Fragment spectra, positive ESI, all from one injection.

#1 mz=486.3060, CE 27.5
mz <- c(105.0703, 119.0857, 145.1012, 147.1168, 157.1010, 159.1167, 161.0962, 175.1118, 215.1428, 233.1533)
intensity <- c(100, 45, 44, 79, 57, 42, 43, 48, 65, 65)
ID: C25H44NO8+; most likely C25H40O8 as [M+NH4]+. No structure assigned. Class: Prenol lipids.
Annotated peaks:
105.0703 C8H9+
119.0857 C9H11+
145.1012 C11H13+
147.1168 C11H15+
157.1010 C12H13+
159.1167 C12H15+
161.0962 C11H13O+
175.1118 C12H15O+
215.1428 C15H19O+
233.1533 C15H21O2+

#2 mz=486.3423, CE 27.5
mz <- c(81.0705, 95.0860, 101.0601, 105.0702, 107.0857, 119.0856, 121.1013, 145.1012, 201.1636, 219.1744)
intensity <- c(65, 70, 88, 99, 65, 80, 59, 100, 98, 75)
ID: C26H48NO7+; most likely C26H44O7 as [M+NH4]+. No structure assigned. Class: Prenol lipids.
Annotated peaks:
81.0705 C6H9+
95.0860 C7H11+
101.0601 C5H9O2+
105.0702 C8H9+
107.0857 C8H11+
119.0856 C9H11+
121.1013 C9H13+
145.1012 C11H13+
201.1636 C15H21+
219.1744 C15H23O+

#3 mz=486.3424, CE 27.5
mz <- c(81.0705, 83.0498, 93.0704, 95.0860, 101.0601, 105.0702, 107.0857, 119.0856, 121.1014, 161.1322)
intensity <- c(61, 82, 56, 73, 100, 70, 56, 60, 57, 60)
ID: C26H48NO7+; most likely C26H44O7 as [M+NH4]+. No structure assigned. Class: Prenol lipids.
Annotated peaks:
81.0705 C6H9+
83.0498 C5H7O+
93.0704 C7H9+
95.0860 C7H11+
101.0601 C5H9O2+
105.0702 C8H9+
107.0857 C8H11+
119.0856 C9H11+
121.1014 C9H13+
161.1322 C12H17+

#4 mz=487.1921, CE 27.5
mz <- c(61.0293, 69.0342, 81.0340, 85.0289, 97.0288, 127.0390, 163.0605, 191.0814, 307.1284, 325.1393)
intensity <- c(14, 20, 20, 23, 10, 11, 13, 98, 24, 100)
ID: Composition C21H31N2O11+; not identified further.
Annotated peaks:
61.0293 C2H5O2+
69.0342 C4H5O+
81.0340 C5H5O+
85.0289 C4H5O2+
97.0288 C5H5O2+
127.0390 C6H7O3+
163.0605 C6H11O5+
191.0814 C10H11N2O2+
307.1284 C15H19N2O5+
325.1393 C15H21N2O6+

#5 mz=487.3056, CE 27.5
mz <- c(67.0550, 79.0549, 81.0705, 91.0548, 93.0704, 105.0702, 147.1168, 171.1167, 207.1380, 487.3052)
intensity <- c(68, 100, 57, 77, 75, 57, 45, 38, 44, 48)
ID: Composition C29H43O6+; not identified further.
Annotated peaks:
67.0550 C5H7+
79.0549 C6H7+
81.0705 C6H9+
91.0548 C7H7+
93.0704 C7H9+
105.0702 C8H9+
147.1168 C11H15+
171.1167 C13H15+
207.1380 C13H19O2+
487.3052 precursor

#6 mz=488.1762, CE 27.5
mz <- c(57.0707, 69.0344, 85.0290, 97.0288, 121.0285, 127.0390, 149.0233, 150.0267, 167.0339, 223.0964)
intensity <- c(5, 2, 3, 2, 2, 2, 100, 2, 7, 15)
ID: C21H30NO12+; most likely C21H26O12 as [M+NH4]+. No structure assigned. Class: Carboxylic acids and derivatives.
Annotated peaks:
57.0707 C4H9+
149.0233 C8H5O3+
167.0339 C8H7O4+
223.0964 C12H15O4+
Possible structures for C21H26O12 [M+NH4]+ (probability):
CCCCOC(=O)c1ccccc1C(=O)OC1OC(COC(=O)CC(=O)O)C(O)C(O)C1O (in silico): 0.17
other: 0.83

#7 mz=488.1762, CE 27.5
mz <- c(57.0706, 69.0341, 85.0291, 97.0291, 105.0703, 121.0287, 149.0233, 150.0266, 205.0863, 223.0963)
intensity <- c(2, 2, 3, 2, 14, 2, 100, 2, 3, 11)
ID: C21H30NO12+; most likely C21H26O12 as [M+NH4]+. No structure assigned. Class: Carboxylic acids and derivatives.
Annotated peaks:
105.0703 C8H9+
149.0233 C8H5O3+
223.0963 C12H15O4+
Possible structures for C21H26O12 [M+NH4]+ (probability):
CCCCOC(=O)c1ccccc1C(=O)OC1OC(COC(=O)CC(=O)O)C(O)C(O)C1O (in silico): 0.17
other: 0.83

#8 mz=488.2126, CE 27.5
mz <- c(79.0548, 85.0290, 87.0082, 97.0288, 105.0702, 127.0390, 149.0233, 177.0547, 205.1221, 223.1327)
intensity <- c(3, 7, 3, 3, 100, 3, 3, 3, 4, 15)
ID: Tentative composition C22H34NO11+.
Annotated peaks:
85.0290 C4H5O2+
105.0702 C8H9+
205.1221 C13H17O2+
223.1327 C13H19O3+

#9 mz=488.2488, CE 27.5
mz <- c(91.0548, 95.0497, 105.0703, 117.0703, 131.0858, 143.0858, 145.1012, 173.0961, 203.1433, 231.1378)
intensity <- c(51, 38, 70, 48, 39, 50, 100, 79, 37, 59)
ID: Tentative composition C23H38NO10+.
Annotated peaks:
91.0548 C7H7+
95.0497 C6H7O+
105.0703 C8H9+
117.0703 C9H9+
131.0858 C10H11+
143.0858 C11H11+
145.1012 C11H13+
173.0961 C12H13O+
203.1433 C14H19O+
231.1378 C15H19O2+

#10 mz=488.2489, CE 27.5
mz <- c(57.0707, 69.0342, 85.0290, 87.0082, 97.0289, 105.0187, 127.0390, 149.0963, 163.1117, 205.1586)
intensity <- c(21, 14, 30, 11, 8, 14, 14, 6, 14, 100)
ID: C23H38NO10+; most likely C23H34O10 as [M+NH4]+. No structure assigned.
Annotated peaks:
57.0707 C4H9+
69.0342 C4H5O+
85.0290 C4H5O2+
87.0082 C3H3O3+
97.0289 C5H5O2+
105.0187 C3H5O4+
127.0390 C6H7O3+
149.0963 C10H13O+
163.1117 C11H15O+
205.1586 C14H21O+

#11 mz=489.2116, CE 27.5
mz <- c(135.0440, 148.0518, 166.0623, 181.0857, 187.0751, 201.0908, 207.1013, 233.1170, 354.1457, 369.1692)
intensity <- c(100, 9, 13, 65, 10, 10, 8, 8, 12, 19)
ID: Composition C26H33O9+; not identified further.
Annotated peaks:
135.0440 C8H7O2+
166.0623 C9H10O3+•
181.0857 C10H13O3+
187.0751 C12H11O2+
201.0908 C13H13O2+
207.1013 C12H15O3+
233.1170 C14H17O3+
354.1457 C21H22O5+•
369.1692 C22H25O5+

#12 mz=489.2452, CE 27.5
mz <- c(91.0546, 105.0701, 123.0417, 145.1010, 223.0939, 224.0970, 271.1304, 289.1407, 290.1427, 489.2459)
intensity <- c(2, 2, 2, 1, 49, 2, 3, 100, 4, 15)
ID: C25H38NaO8+; most likely C25H38O8 as [M+Na]+. No structure assigned.
Annotated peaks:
223.0939 C10H16NaO4+
289.1407 C15H22NaO4+
489.2459 precursor

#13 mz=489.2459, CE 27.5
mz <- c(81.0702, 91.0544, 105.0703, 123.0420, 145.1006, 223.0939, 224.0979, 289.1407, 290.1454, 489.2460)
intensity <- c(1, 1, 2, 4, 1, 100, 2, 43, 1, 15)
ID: C25H38NaO8+; most likely C25H38O8 as [M+Na]+. No structure assigned. Class: Prenol lipids.
Annotated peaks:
223.0939 C10H16NaO4+
289.1407 C15H22NaO4+
489.2460 precursor

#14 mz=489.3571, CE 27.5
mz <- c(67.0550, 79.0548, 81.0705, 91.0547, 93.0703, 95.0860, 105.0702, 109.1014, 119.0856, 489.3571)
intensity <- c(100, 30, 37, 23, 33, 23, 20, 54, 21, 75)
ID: Composition C30H49O5+; not identified further.
Annotated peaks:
67.0550 C5H7+
79.0548 C6H7+
81.0705 C6H9+
91.0547 C7H7+
93.0703 C7H9+
95.0860 C7H11+
105.0702 C8H9+
109.1014 C8H13+
119.0856 C9H11+
489.3571 precursor

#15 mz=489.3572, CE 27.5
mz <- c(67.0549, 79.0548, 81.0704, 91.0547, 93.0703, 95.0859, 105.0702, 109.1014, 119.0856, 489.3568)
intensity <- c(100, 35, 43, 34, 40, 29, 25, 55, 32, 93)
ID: Composition C30H49O5+; not identified further.
Annotated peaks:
67.0549 C5H7+
79.0548 C6H7+
81.0704 C6H9+
91.0547 C7H7+
93.0703 C7H9+
95.0859 C7H11+
105.0702 C8H9+
109.1014 C8H13+
119.0856 C9H11+
489.3568 precursor

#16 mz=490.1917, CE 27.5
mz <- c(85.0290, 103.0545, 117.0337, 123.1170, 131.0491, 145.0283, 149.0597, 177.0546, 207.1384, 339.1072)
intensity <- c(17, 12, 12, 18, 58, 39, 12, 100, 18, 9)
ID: C21H32NO12+; most likely C21H28O12 as [M+NH4]+. No structure assigned.
Annotated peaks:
85.0290 C4H5O2+
103.0545 C8H7+
117.0337 C8H5O+
123.1170 C9H15+
131.0491 C9H7O+
145.0283 C9H5O2+
149.0597 C9H9O2+
177.0546 C10H9O3+
207.1384 C13H19O2+
339.1072 C16H19O8+

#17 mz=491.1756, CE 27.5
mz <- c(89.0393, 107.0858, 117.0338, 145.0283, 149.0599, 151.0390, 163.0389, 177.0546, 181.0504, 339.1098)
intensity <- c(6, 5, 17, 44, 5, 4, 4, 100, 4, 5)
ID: C21H31O13+; most likely C21H30O13 as [M+H]+. No structure assigned.
Annotated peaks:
89.0393 C7H5+
107.0858 C8H11+
117.0338 C8H5O+
145.0283 C9H5O2+
149.0599 C9H9O2+
177.0546 C10H9O3+
Possible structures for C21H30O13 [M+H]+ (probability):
COc1cc(C=CC(=O)OCC2OC(OCC(O)C(O)C(O)CO)C(O)C(O)C2O)ccc1O (in silico): 0.20
other: 0.80

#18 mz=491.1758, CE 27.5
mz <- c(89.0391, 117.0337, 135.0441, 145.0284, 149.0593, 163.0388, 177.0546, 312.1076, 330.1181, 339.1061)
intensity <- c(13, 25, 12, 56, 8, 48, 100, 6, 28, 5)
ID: C21H31O13+; most likely C21H30O13 as [M+H]+. No structure assigned. Class: Fatty Acyls.
Annotated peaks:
89.0391 C7H5+
117.0337 C8H5O+
135.0441 C8H7O2+
145.0284 C9H5O2+
149.0593 C9H9O2+
163.0388 C9H7O3+
177.0546 C10H9O3+
Possible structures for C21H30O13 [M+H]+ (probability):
COc1cc(C=CC(=O)OCC2OC(OCC(O)C(O)C(O)CO)C(O)C(O)C2O)ccc1O (in silico): 0.20
other: 0.80

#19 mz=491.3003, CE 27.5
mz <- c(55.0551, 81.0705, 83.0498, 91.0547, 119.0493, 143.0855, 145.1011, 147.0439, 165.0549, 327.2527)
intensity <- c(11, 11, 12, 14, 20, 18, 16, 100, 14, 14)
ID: Composition C28H43O7+; not identified further.
Annotated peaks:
55.0551 C4H7+
81.0705 C6H9+
83.0498 C5H7O+
91.0547 C7H7+
119.0493 C8H7O+
143.0855 C11H11+
145.1011 C11H13+
147.0439 C9H7O2+
165.0549 C9H9O3+
327.2527 C19H35O4+

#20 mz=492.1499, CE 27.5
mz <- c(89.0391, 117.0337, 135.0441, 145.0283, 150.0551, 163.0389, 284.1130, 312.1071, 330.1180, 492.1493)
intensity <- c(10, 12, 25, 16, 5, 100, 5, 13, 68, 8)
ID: Composition C23H26NO11+; not identified further.
Annotated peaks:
89.0391 C7H5+
117.0337 C8H5O+
135.0441 C8H7O2+
145.0283 C9H5O2+
150.0551 C8H8NO2+
163.0389 C9H7O3+
284.1130 C13H18NO6+
330.1180 C14H20NO8+
492.1493 precursor

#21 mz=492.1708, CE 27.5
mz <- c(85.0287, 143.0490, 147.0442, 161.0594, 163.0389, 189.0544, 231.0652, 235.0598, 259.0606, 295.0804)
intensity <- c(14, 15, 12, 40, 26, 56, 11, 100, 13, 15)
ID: C20H30NO13+; most likely C20H26O13 as [M+NH4]+. No structure assigned.
Annotated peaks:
85.0287 C4H5O2+
143.0490 C10H7O+
147.0442 C9H7O2+
161.0594 C10H9O2+
163.0389 C9H7O3+
189.0544 C11H9O3+
231.0652 C13H11O4+
235.0598 C12H11O5+
259.0606 C14H11O5+

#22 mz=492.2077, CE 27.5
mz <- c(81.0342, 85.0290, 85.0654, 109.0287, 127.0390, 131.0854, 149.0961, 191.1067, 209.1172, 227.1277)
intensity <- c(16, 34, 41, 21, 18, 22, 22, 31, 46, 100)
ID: C21H34NO12+; most likely C21H30O12 as [M+NH4]+. No structure assigned. Class: Fatty Acyls.
Annotated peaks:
81.0342 C5H5O+
85.0290 C4H5O2+
85.0654 C5H9O+
109.0287 C6H5O2+
127.0390 C6H7O3+
131.0854 C10H11+
149.0961 C10H13O+
191.1067 C12H15O2+
209.1172 C12H17O3+
227.1277 C12H19O4+
Possible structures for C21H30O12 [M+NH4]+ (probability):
O=C(O)CC(=O)OCC1OC(OCCC=CCC2C(=O)CCC2CC(=O)O)C(O)C(O)C1O (in silico): 0.11
other: 0.89

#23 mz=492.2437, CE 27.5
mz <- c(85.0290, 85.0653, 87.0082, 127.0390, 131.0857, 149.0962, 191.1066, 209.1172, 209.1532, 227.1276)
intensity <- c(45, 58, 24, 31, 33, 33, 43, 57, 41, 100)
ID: C22H38NO11+; most likely C22H34O11 as [M+NH4]+. No structure assigned.
Annotated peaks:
85.0290 C4H5O2+
85.0653 C5H9O+
87.0082 C3H3O3+
127.0390 C6H7O3+
131.0857 C10H11+
149.0962 C10H13O+
191.1066 C12H15O2+
209.1172 C12H17O3+
209.1532 C13H21O2+
227.1276 C12H19O4+

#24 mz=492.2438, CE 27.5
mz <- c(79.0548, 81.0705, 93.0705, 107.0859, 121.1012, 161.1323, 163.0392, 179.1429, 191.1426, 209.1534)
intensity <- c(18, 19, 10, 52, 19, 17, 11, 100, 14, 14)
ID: C22H38NO11+; most likely C22H34O11 as [M+NH4]+. No structure assigned.
Annotated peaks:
79.0548 C6H7+
81.0705 C6H9+
93.0705 C7H9+
107.0859 C8H11+
121.1012 C9H13+
161.1323 C12H17+
163.0392 C9H7O3+
179.1429 C12H19O+
191.1426 C13H19O+
209.1534 C13H21O2+

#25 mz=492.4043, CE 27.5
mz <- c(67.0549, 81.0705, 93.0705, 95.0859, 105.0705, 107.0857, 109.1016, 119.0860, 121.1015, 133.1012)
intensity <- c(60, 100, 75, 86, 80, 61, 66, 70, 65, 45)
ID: C30H54NO4+; most likely C30H50O4 as [M+NH4]+. No structure assigned.
Annotated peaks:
67.0549 C5H7+
81.0705 C6H9+
93.0705 C7H9+
95.0859 C7H11+
105.0705 C8H9+
107.0857 C8H11+
109.1016 C8H13+
119.0860 C9H11+
121.1015 C9H13+
133.1012 C10H13+

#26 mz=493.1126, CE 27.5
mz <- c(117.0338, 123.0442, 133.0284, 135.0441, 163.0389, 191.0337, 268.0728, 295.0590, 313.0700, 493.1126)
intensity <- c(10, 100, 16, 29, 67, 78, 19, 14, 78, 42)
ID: Composition C26H21O10+; not identified further.
Annotated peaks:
117.0338 C8H5O+
123.0442 C7H7O2+
133.0284 C8H5O2+
135.0441 C8H7O2+
163.0389 C9H7O3+
191.0337 C10H7O4+
268.0728 C16H12O4+•
313.0700 C17H13O6+
493.1126 precursor

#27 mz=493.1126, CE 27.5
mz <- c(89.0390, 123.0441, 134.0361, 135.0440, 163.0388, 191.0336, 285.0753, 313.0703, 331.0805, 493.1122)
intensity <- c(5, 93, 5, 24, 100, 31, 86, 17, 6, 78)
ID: Tentative composition C26H21O10+.
Annotated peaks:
89.0390 C7H5+
123.0441 C7H7O2+
135.0440 C8H7O2+
163.0388 C9H7O3+
191.0336 C10H7O4+
285.0753 C16H13O5+
313.0703 C17H13O6+
493.1122 precursor

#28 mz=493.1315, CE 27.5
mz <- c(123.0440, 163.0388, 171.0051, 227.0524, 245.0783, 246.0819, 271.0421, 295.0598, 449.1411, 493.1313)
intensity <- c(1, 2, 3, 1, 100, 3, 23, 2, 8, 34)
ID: C21H26NaO12+; most likely C21H26O12 as [M+Na]+. No structure assigned.
Annotated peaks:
245.0783 C12H14NaO4+
271.0421 C9H12NaO8+
449.1411 C20H26NaO10+ (CO2 lost)
493.1313 precursor
Possible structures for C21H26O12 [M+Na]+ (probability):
CCCCOC(=O)c1ccccc1C(=O)OC1OC(COC(=O)CC(=O)O)C(O)C(O)C1O (in silico): 0.14
other: 0.86

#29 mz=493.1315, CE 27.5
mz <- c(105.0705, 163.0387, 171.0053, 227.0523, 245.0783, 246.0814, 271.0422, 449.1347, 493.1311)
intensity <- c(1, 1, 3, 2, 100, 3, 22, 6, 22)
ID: C21H26NaO12+; most likely C21H26O12 as [M+Na]+. No structure assigned.
Annotated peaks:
245.0783 C12H14NaO4+
271.0422 C9H12NaO8+
493.1311 precursor
Possible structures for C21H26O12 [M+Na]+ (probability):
CCCCOC(=O)c1ccccc1C(=O)OC1OC(COC(=O)CC(=O)O)C(O)C(O)C1O (in silico): 0.14
other: 0.86

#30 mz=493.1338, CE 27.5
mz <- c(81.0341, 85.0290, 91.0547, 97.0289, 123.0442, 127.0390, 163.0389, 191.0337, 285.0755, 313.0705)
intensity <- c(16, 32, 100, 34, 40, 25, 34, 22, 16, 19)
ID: Composition C23H25O12+; not identified further.
Annotated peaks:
81.0341 C5H5O+
85.0290 C4H5O2+
91.0547 C7H7+
97.0289 C5H5O2+
123.0442 C7H7O2+
127.0390 C6H7O3+
163.0389 C9H7O3+
191.0337 C10H7O4+
285.0755 C16H13O5+
313.0705 C17H13O6+

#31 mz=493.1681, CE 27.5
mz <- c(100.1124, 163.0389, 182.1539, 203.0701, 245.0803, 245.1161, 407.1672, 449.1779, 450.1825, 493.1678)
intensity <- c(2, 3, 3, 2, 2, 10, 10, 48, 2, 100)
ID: C22H30NaO11+; most likely C22H30O11 as [M+Na]+. No structure assigned.
Annotated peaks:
163.0389 C9H7O3+
203.0701 C12H11O3+
245.1161 C13H18NaO3+
407.1672 C19H28NaO8+ (C3H2O3 lost)
449.1779 C21H30NaO9+ (CO2 lost)
493.1678 precursor

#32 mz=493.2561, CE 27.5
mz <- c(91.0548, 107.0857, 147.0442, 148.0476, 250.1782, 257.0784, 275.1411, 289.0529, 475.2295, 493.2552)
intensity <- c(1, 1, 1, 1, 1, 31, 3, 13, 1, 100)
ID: C28H38NaO6+; most likely C28H38O6 as [M+Na]+. No structure assigned. Class: Prenol lipids.
Annotated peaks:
91.0548 C7H7+
147.0442 C9H7O2+
257.0784 C13H14NaO4+
275.1411 C18H20NaO+
493.2552 precursor

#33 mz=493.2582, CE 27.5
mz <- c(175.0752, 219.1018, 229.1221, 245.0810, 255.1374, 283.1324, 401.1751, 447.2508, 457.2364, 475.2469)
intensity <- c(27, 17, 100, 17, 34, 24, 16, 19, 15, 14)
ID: Composition C30H37O6+; not identified further.
Annotated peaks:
175.0752 C11H11O2+
219.1018 C13H15O3+
229.1221 C15H17O2+
245.0810 C14H13O4+
255.1374 C17H19O2+
283.1324 C18H19O3+
457.2364 C30H33O4+ (2 H2O lost)
475.2469 C30H35O5+ (H2O lost)

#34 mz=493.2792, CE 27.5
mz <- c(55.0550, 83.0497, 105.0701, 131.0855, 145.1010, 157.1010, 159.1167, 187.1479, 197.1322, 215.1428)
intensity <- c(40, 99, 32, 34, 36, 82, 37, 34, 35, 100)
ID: Composition C27H41O8+; not identified further.
Annotated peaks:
55.0550 C4H7+
83.0497 C5H7O+
105.0701 C8H9+
131.0855 C10H11+
145.1010 C11H13+
157.1010 C12H13+
159.1167 C12H15+
187.1479 C14H19+
197.1322 C15H17+
215.1428 C15H19O+

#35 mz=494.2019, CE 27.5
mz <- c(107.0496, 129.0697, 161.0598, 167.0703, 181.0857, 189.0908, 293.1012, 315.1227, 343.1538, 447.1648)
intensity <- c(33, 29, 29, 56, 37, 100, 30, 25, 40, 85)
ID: C24H32NO10+; most likely C24H28O10 as [M+NH4]+. No structure assigned.
Annotated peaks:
107.0496 C7H7O+
129.0697 C10H9+
161.0598 C10H9O2+
167.0703 C9H11O3+
181.0857 C10H13O3+
189.0908 C12H13O2+
315.1227 C18H19O5+
343.1538 C20H23O5+
447.1648 C23H27O9+ (CH5NO lost)

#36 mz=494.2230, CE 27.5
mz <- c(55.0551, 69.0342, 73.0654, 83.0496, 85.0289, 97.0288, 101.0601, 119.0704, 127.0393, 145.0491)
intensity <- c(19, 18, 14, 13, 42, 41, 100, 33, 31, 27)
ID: C21H36NO12+; most likely C21H32O12 as [M+NH4]+. No structure assigned.
Annotated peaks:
55.0551 C4H7+
69.0342 C4H5O+
73.0654 C4H9O+
83.0496 C5H7O+
85.0289 C4H5O2+
97.0288 C5H5O2+
101.0601 C5H9O2+
119.0704 C5H11O3+
127.0393 C6H7O3+
145.0491 C6H9O4+

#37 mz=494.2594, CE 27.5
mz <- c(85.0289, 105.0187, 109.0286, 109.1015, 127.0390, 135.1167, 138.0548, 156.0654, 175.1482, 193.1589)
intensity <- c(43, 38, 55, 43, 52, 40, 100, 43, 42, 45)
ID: Composition C22H40NO11+; not identified further.
Annotated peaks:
85.0289 C4H5O2+
105.0187 C3H5O4+
109.0286 C6H5O2+
109.1015 C8H13+
127.0390 C6H7O3+
135.1167 C10H15+
156.0654 C7H10NO3+
175.1482 C13H19+
193.1589 C13H21O+

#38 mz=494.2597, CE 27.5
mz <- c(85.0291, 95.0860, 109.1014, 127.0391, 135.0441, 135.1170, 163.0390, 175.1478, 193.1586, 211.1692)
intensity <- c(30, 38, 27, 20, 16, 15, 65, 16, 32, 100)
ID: C22H40NO11+; most likely C22H36O11 as [M+NH4]+. No structure assigned.
Annotated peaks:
85.0291 C4H5O2+
95.0860 C7H11+
109.1014 C8H13+
127.0391 C6H7O3+
135.0441 C8H7O2+
135.1170 C10H15+
163.0390 C9H7O3+
175.1478 C13H19+
193.1586 C13H21O+
211.1692 C13H23O2+
